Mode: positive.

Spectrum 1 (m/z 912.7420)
74.982:3 95.086:3 97.101:5[C7H13+] 265.252:5[C18H33O+] 290.337:3 433.442:4[C30H57O+] 771.722:100[C51H95O4+]
Call: Composition C53H103NO8P+; not identified further.

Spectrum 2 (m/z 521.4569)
57.070:11[C4H9+] 69.070:6[C5H9+] 71.086:6[C5H11+] 81.070:6[C6H9+] 85.101:7[C6H13+] 95.086:19[C7H11+] 97.101:15[C7H13+] 109.101:14[C8H13+] 111.117:5[C8H15+] 121.101:14[C9H13+] 135.117:8[C10H15+] 211.206:9[C14H27O+] 237.220:6 521.457:100[C33H61O4+ precursor]
Call: Composition C33H61O4+; not identified further.

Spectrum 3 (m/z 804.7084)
59.049:11[C3H7O+] 81.070:15[C6H9+] 109.101:9[C8H13+] 121.101:11[C9H13+] 149.133:11[C11H17+] 507.443:12[C32H59O4+] 519.435:15 533.456:100[C34H61O4+] 547.470:61[C35H63O4+] 561.487:39[C36H65O4+]
Call: [M+NH4]+ of TG 47:3, C50H90O6 (rule-based lipid annotation). Sum composition; the individual chains are not resolved.

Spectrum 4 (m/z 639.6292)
57.070:33[C4H9+] 64.000:6 71.086:31[C5H11+] 75.044:8[C3H7O2+] 85.101:12[C6H13+] 127.893:9 313.274:100[C19H37O3+] 600.038:11
Call: Composition C41H83O4+; not identified further. Likely class: Glycerolipids.

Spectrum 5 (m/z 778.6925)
81.070:8[C6H9+] 111.912:6 116.143:100 125.952:6 178.954:6 237.222:11[C16H29O+] 285.246:11[C20H31N+•] 507.442:62[C32H59O4+] 519.442:16[C33H59O4+] 521.455:40[C33H61O4+] 535.470:35[C34H63O4+] 543.419:8 547.470:10[C35H63O4+]
Call: Composition C48H92NO6+; not identified further.

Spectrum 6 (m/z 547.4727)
67.054:13[C5H7+] 69.070:14[C5H9+] 81.070:22[C6H9+] 83.086:20[C6H11+] 95.086:25[C7H11+] 97.101:19[C7H13+] 109.101:10[C8H13+] 121.101:20[C9H13+] 123.117:11[C9H15+] 135.117:20[C10H15+] 137.133:10[C10H17+] 149.132:9[C11H17+] 237.221:24[C16H29O+] 547.472:100[C35H63O4+ precursor]
Call: Composition C35H63O4+; not identified further.

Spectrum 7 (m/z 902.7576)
86.097:2 184.073:100[C5H15NO4P+] 902.759:4[C52H105NO8P+ precursor]
Call: [M+H]+ of PC 44:0, C52H104NO8P.

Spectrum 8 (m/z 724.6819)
57.070:8[C4H9+] 81.070:4[C6H9+] 83.086:8[C6H11+] 95.086:12[C7H11+] 97.101:8[C7H13+] 109.101:4[C8H13+] 311.258:30[C19H35O3+] 313.275:9 339.289:90[C21H39O3+] 425.399:83[C27H53O3+] 451.415:9[C29H55O3+] 453.430:27[C29H57O3+] 689.644:100[C45H85O4+ (loss of H2O + NH3)] 706.701:7
Call: Fragments are those of a diacylglycerol. Mass fits DG 18:1_24:0, C45H86O5, as [M+NH4]+.

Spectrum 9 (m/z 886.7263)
133.142:3 184.074:5[C5H15NO4P+] 265.252:5[C18H33O+] 560.149:4 745.707:100[C49H93O4+]
Call: Composition C51H101NO8P+; not identified further.

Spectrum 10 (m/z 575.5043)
67.054:10[C5H7+] 69.070:16[C5H9+] 81.070:21[C6H9+] 83.086:18[C6H11+] 95.086:23[C7H11+] 97.101:16[C7H13+] 109.101:13[C8H13+] 121.101:16[C9H13+] 123.117:8[C9H15+] 135.117:15[C10H15+] 149.133:8[C11H17+] 237.221:12[C16H29O+] 265.252:11[C18H33O+] 575.504:100[C37H67O4+ precursor]
Call: C37H67O4+; most likely C37H68O5 as [M+H-H2O]+. No structure assigned.

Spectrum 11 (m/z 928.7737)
86.097:2 184.073:100[C5H15NO4P+] 928.767:2[C54H107NO8P+ precursor]
Call: [M+H]+ of PC 46:1, C54H106NO8P.

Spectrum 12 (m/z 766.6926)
81.070:8[C6H9+] 95.086:20[C7H11+] 97.101:15[C7H13+] 109.101:8[C8H13+] 123.117:8[C9H15+] 211.206:9[C14H27O+] 467.410:60[C29H55O4+] 493.425:89[C31H57O4+] 495.442:92[C31H59O4+] 507.442:15[C32H59O4+] 521.457:100[C33H61O4+] 523.471:32[C33H63O4+] 549.490:48[C35H65O4+] 577.519:35[C37H69O4+]
Call: Lipid: TG 44:1 (C47H88O6, [M+NH4]+). Only the total of carbons and double bonds is known.

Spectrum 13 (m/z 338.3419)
57.070:12[C4H9+] 69.070:13[C5H9+] 81.070:16[C6H9+] 83.085:24[C6H11+] 95.086:18[C7H11+] 97.101:28[C7H13+] 109.101:13[C8H13+] 111.117:17[C8H15+] 114.091:12[C6H12NO+] 128.107:12[C7H14NO+] 149.133:14[C11H17+] 303.304:29[C22H39+ (loss of H2O + NH3)] 321.315:38[C22H41O+ (loss of NH3)] 338.342:100[C22H44NO+ precursor]
Call: Composition C22H44NO+; not identified further.

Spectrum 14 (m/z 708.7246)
60.045:4[C2H6NO+] 229.884:4 340.357:8[C22H46NO+] 437.311:4 535.860:4 551.330:5 612.874:4 690.604:5 690.713:100[C46H92NO2+ (loss of H2O)] 708.728:4[C46H94NO3+ precursor]
Call: C46H94NO3+; most likely C46H93NO3 as [M+H]+. No structure assigned. Likely class: Sphingolipids.

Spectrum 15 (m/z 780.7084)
81.070:15[C6H9+] 95.086:12[C7H11+] 109.101:17[C8H13+] 481.426:33[C30H57O4+] 493.429:13 495.440:14[C31H59O4+] 507.441:67[C32H59O4+] 509.457:100[C32H61O4+] 521.452:77 523.476:17 535.474:74[C34H63O4+] 537.490:43[C34H65O4+] 549.488:19[C35H65O4+] 563.502:15[C36H67O4+]
Call: Lipid: TG 45:1 (C48H90O6, [M+NH4]+). Only the total of carbons and double bonds is known.

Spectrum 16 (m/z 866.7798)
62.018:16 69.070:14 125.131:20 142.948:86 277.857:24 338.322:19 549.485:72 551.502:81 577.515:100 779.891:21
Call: Unassigned.

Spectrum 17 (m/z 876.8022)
88.112:100 131.121:6 133.030:5 178.056:6 178.072:5[C6H12NO5+] 326.856:5 585.415:6 733.101:6
Call: Composition C55H106NO6+; not identified further.

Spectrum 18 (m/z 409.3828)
81.070:11[C6H9+] 90.037:6 95.086:10[C7H11+] 109.101:23[C8H13+] 119.086:6[C9H11+] 123.117:12[C9H15+] 137.132:5[C10H17+] 229.194:6[C17H25+] 259.242:9[C19H31+] 271.242:7[C20H31+] 299.272:7 312.675:6 317.033:6 409.383:100[C30H49+ precursor]
Call: Composition C30H49+; not identified further.

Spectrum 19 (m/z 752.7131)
57.070:4[C4H9+] 71.086:6[C5H11+] 81.070:5[C6H9+] 83.086:6[C6H11+] 85.101:4[C6H13+] 88.112:31 95.085:5[C7H11+] 313.273:100[C19H37O3+] 341.304:9 405.409:5[C28H53O+] 451.413:6[C29H55O3+] 479.447:52[C31H59O3+] 717.675:60[C47H89O4+ (loss of H2O + NH3)] 734.727:8
Call: Composition C47H94NO5+; not identified further. Likely class: Glycerolipids.

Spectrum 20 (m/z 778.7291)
55.036:7 55.055:8[C4H7+] 59.049:8[C3H7O+] 90.967:10 116.144:100 139.972:8 286.284:9 339.289:84[C21H39O3+] 395.087:11 420.728:10 479.446:57[C31H59O3+] 559.418:9 693.187:8 743.691:61[C49H91O4+ (loss of H2O + NH3)]
Call: Composition C49H96NO5+; not identified further.

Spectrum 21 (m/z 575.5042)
67.054:11[C5H7+] 69.070:16[C5H9+] 81.070:22[C6H9+] 83.086:18[C6H11+] 95.086:23[C7H11+] 97.101:16[C7H13+] 109.101:13[C8H13+] 111.117:9[C8H15+] 121.101:16[C9H13+] 123.117:9[C9H15+] 135.117:14[C10H15+] 237.221:10[C16H29O+] 265.252:12[C18H33O+] 575.504:100[C37H67O4+ precursor]
Call: Composition C37H67O4+; not identified further. Likely class: Glycerolipids.

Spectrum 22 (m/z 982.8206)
86.096:3 184.073:100[C5H15NO4P+] 982.824:4[C58H113NO8P+ precursor]
Call: [M+H]+ of PC 50:2, C58H112NO8P.

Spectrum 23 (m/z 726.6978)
57.070:3 60.937:3 71.086:6[C5H11+] 97.101:4[C7H13+] 123.117:4[C9H15+] 182.905:3 279.229:3 313.273:100[C19H37O3+] 341.303:4 379.972:3 453.430:66[C29H57O3+] 691.659:73[C45H87O4+ (loss of H2O + NH3)]
Call: Lipid: DG 16:0_26:0 (C45H88O5, [M+NH4]+).

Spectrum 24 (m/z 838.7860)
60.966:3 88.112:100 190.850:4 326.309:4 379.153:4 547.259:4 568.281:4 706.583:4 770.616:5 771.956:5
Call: Composition C52H104NO6+; not identified further.

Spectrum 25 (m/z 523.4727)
57.070:14[C4H9+] 59.034:8 71.086:8[C5H11+] 81.070:13[C6H9+] 83.086:12[C6H11+] 85.101:22[C6H13+] 95.085:38[C7H11+] 109.101:18[C8H13+] 123.117:10[C9H15+] 397.280:12 523.474:100[C33H63O4+ precursor]
Call: Composition C33H63O4+; not identified further.

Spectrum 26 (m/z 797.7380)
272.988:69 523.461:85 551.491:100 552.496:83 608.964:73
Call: No annotation.

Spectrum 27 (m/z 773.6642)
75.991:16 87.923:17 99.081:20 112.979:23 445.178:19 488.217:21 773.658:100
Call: Not annotated.

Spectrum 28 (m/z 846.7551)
69.070:12[C5H9+] 81.070:29[C6H9+] 83.086:7[C6H11+] 95.086:25[C7H11+] 121.102:15[C9H13+] 135.118:11[C10H15+] 180.102:73[C10H14NO2+] 220.133:42[C13H18NO2+] 237.221:7[C16H29O+] 547.472:60[C35H63O4+] 549.488:42[C35H65O4+] 573.487:20[C37H65O4+] 575.504:100[C37H67O4+] 601.526:13
Call: Composition C53H100NO6+; not identified further. Likely class: Glycerolipids.

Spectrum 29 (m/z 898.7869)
81.070:5[C6H9+] 83.086:6[C6H11+] 95.086:6[C7H11+] 97.101:5[C7H13+] 109.101:4[C8H13+] 137.132:4 139.890:4 307.155:5[C17H23O5+] 454.186:4 457.173:4 599.505:76[C39H67O4+] 601.520:100[C39H69O4+] 617.835:4 687.505:5
Call: [M+NH4]+ of TG 54:5, C57H100O6 (rule-based lipid annotation).

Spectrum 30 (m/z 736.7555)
53.958:4 74.097:8[C4H12N+] 108.884:5 120.061:5 199.821:5 244.104:5 308.994:4 320.282:5 340.358:9[C22H46NO+] 368.387:5[C24H50NO+] 387.399:5[C28H51+] 396.420:6[C26H54NO+] 718.741:100[C48H96NO2+ (loss of H2O)]
Call: C48H98NO3+; most likely C48H97NO3 as [M+H]+. No structure assigned.

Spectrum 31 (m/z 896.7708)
95.085:18[C7H11+] 135.006:13 136.006:14 189.102:15 230.029:14 265.207:17 542.149:15 551.506:100[C38H65NO+•] 606.545:18[C38H72NO4+] 623.501:28[C41H67O4+] 633.013:22 651.801:17 759.721:18[C50H95O4+] 799.316:16
Call: Composition C57H102NO6+; not identified further.

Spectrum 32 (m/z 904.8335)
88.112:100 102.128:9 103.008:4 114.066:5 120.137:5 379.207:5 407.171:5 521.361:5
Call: Composition C57H110NO6+; not identified further. Likely class: Glycerolipids.

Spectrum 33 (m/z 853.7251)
74.096:1 95.086:1[C7H11+] 549.486:5 571.469:11[C35H64NaO4+] 575.505:2[C37H67O4+] 577.519:3 597.485:6[C37H66NaO4+] 599.503:5 603.539:1 625.518:1[C39H70NaO4+] 853.726:100[C53H98NaO6+ precursor]
Call: C53H98NaO6+; most likely C53H98O6 as [M+Na]+. No structure assigned. Likely class: Glycerolipids.

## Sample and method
Sample origin: Homo sapiens
Instrument: Thermo Q Exactive Orbitrap
Strain: 22Rv1
Genotype: THEM6 knockout 1 (CRISPR)
Extract: butanol-methanol 1:1
Material: prostate cancer cells
Sample metadata: chromatography: Reversed phase; Acquity CSH C18 (100 x 2.1mm, 1.7um); condition: 22rv1_T6_KO1
Title: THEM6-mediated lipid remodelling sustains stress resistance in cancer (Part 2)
